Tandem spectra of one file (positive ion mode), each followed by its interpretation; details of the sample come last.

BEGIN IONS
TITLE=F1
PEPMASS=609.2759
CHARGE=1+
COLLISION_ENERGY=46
195.0633 999 C10H11O4+
174.0892 659 C11H12NO+
160.0736 66 C10H10NO+
365.1805 62
192.0996 61 C11H14NO2+
224.1267 59
238.1181 52
448.1941 52
143.0690 50
397.2075 48 C23H29N2O4+
368.1834 44
336.1531 42
148.0715 41
END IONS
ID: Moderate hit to Reserpine, C1(OC)C(OC(=O)c2cc(OC)c(OC)c(OC)c2)CC2CN3CCc4c([nH]c5cc(OC)ccc45)C3CC2C1C(=O)OC; C33H40N2O9 as [M+H]+. The formula is firmer than the structure. RT 233 s.

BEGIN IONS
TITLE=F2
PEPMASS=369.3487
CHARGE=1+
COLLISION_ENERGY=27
147.1151 999 C11H15+
109.0993 771 C8H13+
149.1307 515 C11H17+
107.0841 510 C8H11+
123.1162 507 C9H15+
121.0997 473 C9H13+
135.1150 472 C10H15+
105.0676 426
201.1612 409 C15H21+
369.3461 292 C27H45+ (precursor)
131.0826 290
161.1286 279
137.1297 249
273.2541 249 C20H33+ loss of C7H12
111.1155 247 C8H15+
215.1785 223
175.1433 174
125.0700 163
159.1152 155 C12H15+
243.2052 151
229.1921 140 C17H25+
114.0494 139
119.0838 136 C9H11+
143.0768 130
177.1613 129 C13H21+
257.2230 129 C19H29+
243.2284 127
127.0858 120
266.1036 114
148.1173 114
306.2206 110
187.1440 107
315.2389 106
254.1159 96
276.2255 95
160.1177 95
END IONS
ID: Composition C27H45+; not identified further. Class: Steroids and steroid derivatives. (p = 0.96). RT 233 s.
Candidates, with the chance of each: CC(C)CCCC(C)C1CCC2C1(C)CCC1C3(C)CCC(O)CC3CCC12O as [M+H-2H2O]+, p=0.06 | 5beta-cholestane-3alpha,7alpha-diol, CC(C)CCCC(C)C1CCC2C3C(O)CC4CC(O)CCC4(C)C3CCC12C as [M+H-2H2O]+, p=0.04 | 5alpha-cholest-7-en-3beta-ol, CC(C)CCCC(C)C1CCC2C3=CCC4CC(O)CCC4(C)C3CCC21C as [M+H-H2O]+, p=0.03 | not listed, p=0.87

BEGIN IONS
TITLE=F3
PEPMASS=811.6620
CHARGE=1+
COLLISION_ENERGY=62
184.0716 999 C5H15NO4P+
124.9976 282
185.0762 64
104.1057 43 C5H14NO+
END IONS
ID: Level 3: SM 42:3;O2 | C47H91N2O6P | [M+H]+. Sum composition; the individual chains are not resolved. RT 234 s.

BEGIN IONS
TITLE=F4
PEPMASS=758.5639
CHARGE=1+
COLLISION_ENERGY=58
184.0710 999 C5H15NO4P+
124.9985 126 C2H6O4P+
END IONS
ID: PC 34:2, C42H80NO8P, [M+H]+; phosphatidylcholine by its class-specific fragments. RT 234 s.

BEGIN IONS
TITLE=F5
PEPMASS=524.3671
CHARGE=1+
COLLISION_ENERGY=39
184.0708 999 C5H15NO4P+
104.1057 506 C5H14NO+
124.9983 191 C2H6O4P+
522.5903 60
166.0596 48
END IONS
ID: [M+H]+ of LPC 18:0, C26H54NO7P (rule-based lipid annotation). RT 236 s.

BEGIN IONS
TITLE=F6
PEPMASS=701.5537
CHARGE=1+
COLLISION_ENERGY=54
184.0712 999 C5H15NO4P+
124.9985 153 C2H6O4P+
END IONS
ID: Level 3: SM 34:2;O2 | C39H77N2O6P | [M+H]+. Only the total of carbons and double bonds is known. RT 237 s.

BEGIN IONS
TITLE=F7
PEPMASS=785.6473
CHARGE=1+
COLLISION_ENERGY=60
184.0711 999 C5H15NO4P+
124.9982 262 C2H6O4P+
185.0734 40
END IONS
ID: sphingomyelin; SM 40:2;O2; C45H89N2O6P; [M+H]+. RT 241 s.

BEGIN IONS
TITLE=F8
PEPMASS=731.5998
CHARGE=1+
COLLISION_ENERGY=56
184.0713 999 C5H15NO4P+
124.9977 155
END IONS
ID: SM 36:1;O2, C41H83N2O6P, [M+H]+; sphingomyelin by its class-specific fragments. RT 241 s.

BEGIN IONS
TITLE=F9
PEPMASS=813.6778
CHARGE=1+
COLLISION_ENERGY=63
184.0718 999 C5H15NO4P+
124.9982 173 C2H6O4P+
END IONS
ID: Fragments are those of a sphingomyelin. Mass fits SM 42:2;O2, C47H93N2O6P, as [M+H]+. RT 244 s.

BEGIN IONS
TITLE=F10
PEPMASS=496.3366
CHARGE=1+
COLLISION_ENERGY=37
184.0717 999 C5H15NO4P+
104.1054 578 C5H14NO+
124.9992 129 C2H6O4P+
313.2701 47 C19H37O3+
END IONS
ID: lysophosphatidylcholine; LPC 16:0; C24H50NO7P; [M+H]+. RT 244 s.

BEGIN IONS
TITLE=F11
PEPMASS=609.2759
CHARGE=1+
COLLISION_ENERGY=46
195.0633 999 C10H11O4+
174.0892 779 C11H12NO+
236.1252 85 C13H18NO3+
167.0682 67 C9H11O3+
365.1819 62 C22H25N2O3+
448.1895 60
397.2068 54 C23H29N2O4+
215.1178 44
159.0664 41
END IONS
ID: [M+H]+ of C33H40N2O9. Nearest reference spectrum Reserpine, COC(=O)C1C2CC3c4[nH]c5cc(OC)ccc5c4CCN3CC2CC(OC(=O)c2cc(OC)c(OC)c(OC)c2)C1OC; the fit is partial, so an isomer is as likely. RT 244 s.

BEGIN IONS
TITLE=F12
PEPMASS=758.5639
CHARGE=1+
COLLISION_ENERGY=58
184.0713 999 C5H15NO4P+
124.9978 135 C2H6O4P+
END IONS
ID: phosphatidylcholine; PC 34:2; C42H80NO8P; [M+H]+. RT 245 s.

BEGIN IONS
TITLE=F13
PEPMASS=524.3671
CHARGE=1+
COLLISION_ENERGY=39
184.0709 999 C5H15NO4P+
104.1054 437 C5H14NO+
124.9989 161 C2H6O4P+
166.0597 50
END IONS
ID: lysophosphatidylcholine; LPC 18:0; C26H54NO7P; [M+H]+. The spectrum gives chain length, not branching or attachment site. RT 247 s.

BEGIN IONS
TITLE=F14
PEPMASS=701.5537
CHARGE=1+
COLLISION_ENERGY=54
184.0712 999 C5H15NO4P+
124.9981 163 C2H6O4P+
END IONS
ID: Lipid: SM 34:2;O2 (C39H77N2O6P, [M+H]+). RT 247 s.

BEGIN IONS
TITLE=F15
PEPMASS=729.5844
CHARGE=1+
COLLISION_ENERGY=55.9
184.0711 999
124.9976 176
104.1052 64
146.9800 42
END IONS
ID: Not annotated. RT 248 s.

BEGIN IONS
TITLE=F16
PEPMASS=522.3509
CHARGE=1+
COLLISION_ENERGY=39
184.0712 999 C5H15NO4P+
104.1051 337 C5H14NO+
124.9980 186 C2H6O4P+
END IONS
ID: [M+H]+ of LPC 18:1, C26H52NO7P (rule-based lipid annotation). RT 249 s.

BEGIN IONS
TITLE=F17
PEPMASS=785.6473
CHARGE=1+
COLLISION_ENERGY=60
184.0715 999 C5H15NO4P+
124.9982 141 C2H6O4P+
END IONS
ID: [M+H]+ of SM 40:2;O2, C45H89N2O6P. (p = 0.96). RT 251 s.

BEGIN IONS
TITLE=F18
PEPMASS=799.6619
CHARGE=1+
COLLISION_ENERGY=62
184.0711 999 C5H15NO4P+
124.9978 194 C2H6O4P+
104.1043 85
END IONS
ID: [M+H]+ of SM 41:2;O2, C46H91N2O6P (rule-based lipid annotation). Sum composition; the individual chains are not resolved. RT 251 s.

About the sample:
Organism or sample type: Homo sapiens
MS platform: Agilent 6550 QTOF
Clinical group: unexplained infertility
Method: HILIC positive mode
Material: follicular fluid
Sample: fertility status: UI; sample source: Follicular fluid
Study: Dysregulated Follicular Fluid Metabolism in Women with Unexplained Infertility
